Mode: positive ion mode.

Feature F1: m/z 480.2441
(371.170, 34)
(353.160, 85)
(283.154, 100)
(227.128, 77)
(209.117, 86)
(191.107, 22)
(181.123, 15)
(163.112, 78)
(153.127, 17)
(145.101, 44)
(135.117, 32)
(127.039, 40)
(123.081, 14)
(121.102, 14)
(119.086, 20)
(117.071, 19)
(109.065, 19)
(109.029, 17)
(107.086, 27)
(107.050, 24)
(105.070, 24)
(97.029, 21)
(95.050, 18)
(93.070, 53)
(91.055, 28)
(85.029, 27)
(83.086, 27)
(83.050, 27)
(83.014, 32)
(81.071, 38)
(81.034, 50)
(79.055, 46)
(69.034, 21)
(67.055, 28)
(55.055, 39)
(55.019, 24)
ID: Likely formula C21H34O11 ([M+NH4]+, ion C21H38NO11+). Collision energy 27.5.
Peak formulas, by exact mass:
- 353.160: C18H25O7+
- 283.154: C15H23O5+
- 227.128: C12H19O4+
- 209.117: C12H17O3+
- 191.107: C12H15O2+
- 181.123: C11H17O2+
- 163.112: C11H15O+
- 153.127: C10H17O+
- 145.101: C11H13+
- 135.117: C10H15+
- 127.039: C6H7O3+
- 123.081: C8H11O+
- 121.102: C9H13+
- 119.086: C9H11+
- 117.071: C9H9+
- 109.065: C7H9O+
- 109.029: C6H5O2+
- 107.086: C8H11+
- 107.050: C7H7O+
- 105.070: C8H9+
- 97.029: C5H5O2+
- 95.050: C6H7O+
- 93.070: C7H9+
- 91.055: C7H7+
- 85.029: C4H5O2+
- 83.086: C6H11+
- 83.050: C5H7O+
- 83.014: C4H3O2+
- 81.071: C6H9+
- 81.034: C5H5O+
- 79.055: C6H7+
- 69.034: C4H5O+
- 67.055: C5H7+
- 55.055: C4H7+
- 55.019: C3H3O+

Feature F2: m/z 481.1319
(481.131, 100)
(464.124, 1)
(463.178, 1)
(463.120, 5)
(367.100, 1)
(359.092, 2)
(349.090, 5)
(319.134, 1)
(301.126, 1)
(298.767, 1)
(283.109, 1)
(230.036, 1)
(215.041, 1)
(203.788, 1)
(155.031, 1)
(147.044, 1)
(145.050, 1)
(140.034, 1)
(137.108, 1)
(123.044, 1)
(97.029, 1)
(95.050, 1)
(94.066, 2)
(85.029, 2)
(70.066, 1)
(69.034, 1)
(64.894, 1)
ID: Formula C17H15F3N10O4 ([M+H]+), rings plus double bonds: 14. No structure assigned. Collision energy 27.5.
Peak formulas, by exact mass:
- 481.131: precursor
- 463.120: C17H14F3N10O3+ loss of H2O
- 367.100: C12H10F3N10O+
- 349.090: C12H8F3N10+
- 147.044: C9H7O2+
- 145.050: C6H9O4+
- 140.034: C6H6NO3+
- 137.108: C8H13N2+
- 123.044: C7H7O2+
- 85.029: C4H5O2+
- 70.066: C4H8N+
- 69.034: C4H5O+

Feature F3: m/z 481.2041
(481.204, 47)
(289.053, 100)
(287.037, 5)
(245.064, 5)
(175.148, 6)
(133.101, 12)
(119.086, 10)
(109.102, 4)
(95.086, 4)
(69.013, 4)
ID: Likely formula C22H34O10 ([M+Na]+, ion C22H34NaO10+). Collision energy 27.5.
Peak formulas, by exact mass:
- 481.204: precursor
- 289.053: C9H14NaO9+
- 287.037: C9H12NaO9+
- 245.064: C8H14NaO7+
- 175.148: C13H19+
- 133.101: C10H13+
- 119.086: C9H11+
- 109.102: C8H13+
- 95.086: C7H11+

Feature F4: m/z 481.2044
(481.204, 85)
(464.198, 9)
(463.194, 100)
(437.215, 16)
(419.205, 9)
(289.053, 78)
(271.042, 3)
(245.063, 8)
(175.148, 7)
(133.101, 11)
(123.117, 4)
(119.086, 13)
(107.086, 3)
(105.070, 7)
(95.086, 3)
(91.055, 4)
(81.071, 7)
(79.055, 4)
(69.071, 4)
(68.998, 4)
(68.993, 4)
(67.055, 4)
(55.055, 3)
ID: Likely formula C22H34O10 ([M+Na]+, ion C22H34NaO10+). Collision energy 27.5.
Peak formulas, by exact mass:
- 481.204: precursor
- 463.194: C22H32NaO9+ loss of H2O
- 437.215: C21H34NaO8+ loss of CO2
- 419.205: C21H32NaO7+ loss of CH2O3
- 289.053: C9H14NaO9+
- 245.063: C8H14NaO7+
- 175.148: C13H19+
- 133.101: C10H13+
- 119.086: C9H11+
- 105.070: C8H9+
- 81.071: C6H9+
- 68.998: C3HO2+

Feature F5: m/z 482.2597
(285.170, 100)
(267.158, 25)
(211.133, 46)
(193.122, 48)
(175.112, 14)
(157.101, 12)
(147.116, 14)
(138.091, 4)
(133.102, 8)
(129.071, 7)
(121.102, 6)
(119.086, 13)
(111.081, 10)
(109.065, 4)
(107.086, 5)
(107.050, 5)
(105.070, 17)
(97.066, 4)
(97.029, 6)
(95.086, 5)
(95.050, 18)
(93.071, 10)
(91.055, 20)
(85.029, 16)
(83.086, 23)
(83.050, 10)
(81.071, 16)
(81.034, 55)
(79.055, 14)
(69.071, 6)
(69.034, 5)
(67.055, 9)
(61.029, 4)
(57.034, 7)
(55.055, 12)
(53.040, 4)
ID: Likely formula C21H36O11 ([M+NH4]+, ion C21H40NO11+). Collision energy 27.5.
Peak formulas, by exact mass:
- 285.170: C15H25O5+
- 211.133: C12H19O3+
- 193.122: C12H17O2+
- 175.112: C12H15O+
- 157.101: C12H13+
- 147.116: C11H15+
- 133.102: C10H13+
- 129.071: C10H9+
- 121.102: C9H13+
- 119.086: C9H11+
- 111.081: C7H11O+
- 109.065: C7H9O+
- 107.086: C8H11+
- 107.050: C7H7O+
- 105.070: C8H9+
- 97.029: C5H5O2+
- 95.086: C7H11+
- 95.050: C6H7O+
- 93.071: C7H9+
- 91.055: C7H7+
- 85.029: C4H5O2+
- 83.086: C6H11+
- 83.050: C5H7O+
- 81.071: C6H9+
- 81.034: C5H5O+
- 79.055: C6H7+
- 69.071: C5H9+
- 69.034: C4H5O+
- 67.055: C5H7+
- 61.029: C2H5O2+
- 57.034: C3H5O+
- 55.055: C4H7+

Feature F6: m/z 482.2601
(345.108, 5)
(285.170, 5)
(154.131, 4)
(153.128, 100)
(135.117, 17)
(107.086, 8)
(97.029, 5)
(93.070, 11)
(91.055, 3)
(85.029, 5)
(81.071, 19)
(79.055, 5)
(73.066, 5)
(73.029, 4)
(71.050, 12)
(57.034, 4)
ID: Likely formula C21H36O11 ([M+NH4]+, ion C21H40NO11+). Collision energy 27.5.
Peak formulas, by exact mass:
- 285.170: C15H25O5+
- 153.128: C10H17O+
- 135.117: C10H15+
- 107.086: C8H11+
- 97.029: C5H5O2+
- 93.070: C7H9+
- 85.029: C4H5O2+
- 81.071: C6H9+
- 79.055: C6H7+
- 73.066: C4H9O+
- 73.029: C3H5O2+
- 71.050: C4H7O+

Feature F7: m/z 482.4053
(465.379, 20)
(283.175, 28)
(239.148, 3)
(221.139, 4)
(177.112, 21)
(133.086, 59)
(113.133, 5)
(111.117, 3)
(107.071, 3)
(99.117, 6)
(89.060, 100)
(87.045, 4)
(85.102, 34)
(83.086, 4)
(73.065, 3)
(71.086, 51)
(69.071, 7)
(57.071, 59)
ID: Likely formula C25H52O7 ([M+NH4]+, ion C25H56NO7+). Likely class: Organooxygen compounds. Collision energy 27.5.
Possible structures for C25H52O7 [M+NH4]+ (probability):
- CCCCCCCCCCCCCOCCOCCOCCOCCOCCOCCO (30%)
- CC(C)CCCCCCCCCCOCCOCCOCCOCCOCCOCCO (10%)
- not listed (60%)
Peak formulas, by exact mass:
- 465.379: C25H53O7+ loss of NH3
- 283.175: C12H27O7+
- 113.133: C8H17+
- 99.117: C7H15+
- 85.102: C6H13+
- 71.086: C5H11+
- 69.071: C5H9+
- 57.071: C4H9+

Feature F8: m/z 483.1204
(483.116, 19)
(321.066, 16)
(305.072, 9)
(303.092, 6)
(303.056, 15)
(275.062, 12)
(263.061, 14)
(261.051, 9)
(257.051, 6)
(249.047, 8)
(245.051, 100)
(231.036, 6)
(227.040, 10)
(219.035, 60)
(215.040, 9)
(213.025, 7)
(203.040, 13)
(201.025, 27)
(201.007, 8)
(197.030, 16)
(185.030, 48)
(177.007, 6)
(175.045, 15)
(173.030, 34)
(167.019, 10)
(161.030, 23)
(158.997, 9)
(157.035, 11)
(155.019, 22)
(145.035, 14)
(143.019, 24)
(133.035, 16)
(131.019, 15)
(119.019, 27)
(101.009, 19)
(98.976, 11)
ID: No annotation. Collision energy 27.5.

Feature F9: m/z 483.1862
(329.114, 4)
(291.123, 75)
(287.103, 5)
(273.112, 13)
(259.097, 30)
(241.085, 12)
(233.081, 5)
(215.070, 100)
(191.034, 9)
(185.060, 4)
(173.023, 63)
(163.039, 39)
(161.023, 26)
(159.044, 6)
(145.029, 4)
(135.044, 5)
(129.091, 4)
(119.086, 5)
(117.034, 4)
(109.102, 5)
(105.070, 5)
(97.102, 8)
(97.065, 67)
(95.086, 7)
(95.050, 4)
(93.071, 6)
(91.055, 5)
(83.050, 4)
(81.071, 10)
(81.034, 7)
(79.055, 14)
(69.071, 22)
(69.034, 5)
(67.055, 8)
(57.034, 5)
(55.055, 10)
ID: Likely formula C23H30O11 ([M+H]+, ion C23H31O11+). Collision energy 27.5.
Peak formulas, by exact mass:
- 291.123: C16H19O5+
- 259.097: C15H15O4+
- 233.081: C13H13O4+
- 215.070: C13H11O3+
- 191.034: C10H7O4+
- 163.039: C9H7O3+
- 161.023: C9H5O3+
- 159.044: C10H7O2+
- 135.044: C8H7O2+
- 119.086: C9H11+
- 117.034: C8H5O+
- 109.102: C8H13+
- 105.070: C8H9+
- 97.102: C7H13+
- 97.065: C6H9O+
- 95.086: C7H11+
- 93.071: C7H9+
- 91.055: C7H7+
- 83.050: C5H7O+
- 81.071: C6H9+
- 81.034: C5H5O+
- 79.055: C6H7+
- 69.071: C5H9+
- 69.034: C4H5O+
- 67.055: C5H7+
- 57.034: C3H5O+
- 55.055: C4H7+

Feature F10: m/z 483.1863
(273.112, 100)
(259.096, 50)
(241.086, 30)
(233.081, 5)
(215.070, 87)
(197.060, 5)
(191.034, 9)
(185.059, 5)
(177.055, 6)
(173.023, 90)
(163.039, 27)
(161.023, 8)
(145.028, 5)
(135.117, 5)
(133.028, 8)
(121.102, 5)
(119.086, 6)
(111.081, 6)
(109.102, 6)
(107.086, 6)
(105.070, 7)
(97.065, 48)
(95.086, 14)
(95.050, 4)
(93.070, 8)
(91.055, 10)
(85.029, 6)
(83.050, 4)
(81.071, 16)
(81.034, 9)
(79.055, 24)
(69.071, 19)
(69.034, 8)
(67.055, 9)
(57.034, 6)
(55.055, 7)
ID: Likely formula C23H30O11 ([M+H]+, ion C23H31O11+). Collision energy 27.5.
Peak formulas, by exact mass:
- 273.112: C16H17O4+
- 259.096: C15H15O4+
- 241.086: C15H13O3+
- 233.081: C13H13O4+
- 215.070: C13H11O3+
- 197.060: C13H9O2+
- 191.034: C10H7O4+
- 185.059: C12H9O2+
- 177.055: C10H9O3+
- 163.039: C9H7O3+
- 161.023: C9H5O3+
- 145.028: C9H5O2+
- 135.117: C10H15+
- 133.028: C8H5O2+
- 121.102: C9H13+
- 119.086: C9H11+
- 111.081: C7H11O+
- 109.102: C8H13+
- 107.086: C8H11+
- 105.070: C8H9+
- 97.065: C6H9O+
- 95.086: C7H11+
- 95.050: C6H7O+
- 93.070: C7H9+
- 91.055: C7H7+
- 85.029: C4H5O2+
- 83.050: C5H7O+
- 81.071: C6H9+
- 81.034: C5H5O+
- 79.055: C6H7+
- 69.071: C5H9+
- 69.034: C4H5O+
- 67.055: C5H7+
- 57.034: C3H5O+
- 55.055: C4H7+

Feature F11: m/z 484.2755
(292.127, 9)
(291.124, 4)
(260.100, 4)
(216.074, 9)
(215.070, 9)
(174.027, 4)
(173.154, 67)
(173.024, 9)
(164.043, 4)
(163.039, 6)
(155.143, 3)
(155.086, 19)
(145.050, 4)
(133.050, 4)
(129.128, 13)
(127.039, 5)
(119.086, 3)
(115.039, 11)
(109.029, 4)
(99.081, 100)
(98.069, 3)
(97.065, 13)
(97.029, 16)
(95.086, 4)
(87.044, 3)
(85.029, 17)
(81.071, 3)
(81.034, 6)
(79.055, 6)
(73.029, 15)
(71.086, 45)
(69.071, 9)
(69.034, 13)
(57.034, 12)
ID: Likely formula C21H38O11 ([M+NH4]+, ion C21H42NO11+). Likely class: Fatty Acyls. Collision energy 27.5.
Peak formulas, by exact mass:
- 215.070: C13H11O3+
- 173.154: C10H21O2+
- 163.039: C9H7O3+
- 155.086: C12H11+
- 145.050: C6H9O4+
- 133.050: C5H9O4+
- 129.128: C8H17O+
- 127.039: C6H7O3+
- 115.039: C5H7O3+
- 99.081: C6H11O+
- 97.065: C6H9O+
- 97.029: C5H5O2+
- 95.086: C7H11+
- 85.029: C4H5O2+
- 81.034: C5H5O+
- 79.055: C6H7+
- 73.029: C3H5O2+
- 71.086: C5H11+
- 69.071: C5H9+
- 69.034: C4H5O+
- 57.034: C3H5O+

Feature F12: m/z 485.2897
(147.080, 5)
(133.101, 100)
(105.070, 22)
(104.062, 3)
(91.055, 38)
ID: Level 3: C29H40O6 | [M+H]+ | C(O)(CO)C1OC(c2ccc(CCC)cc2)OC2C(CCC)OC(c3ccc(CCC)cc3)OC12 or isomer. Collision energy 27.5.
Peak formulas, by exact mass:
- 147.080: C10H11O+
- 133.101: C10H13+
- 105.070: C8H9+
- 91.055: C7H7+

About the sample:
Study organism: Lygodium japonicum
Instrument: Q Exactive
Data set: Reference metabolome of Lygodium japonicum, several tissues, redundant spectra removed
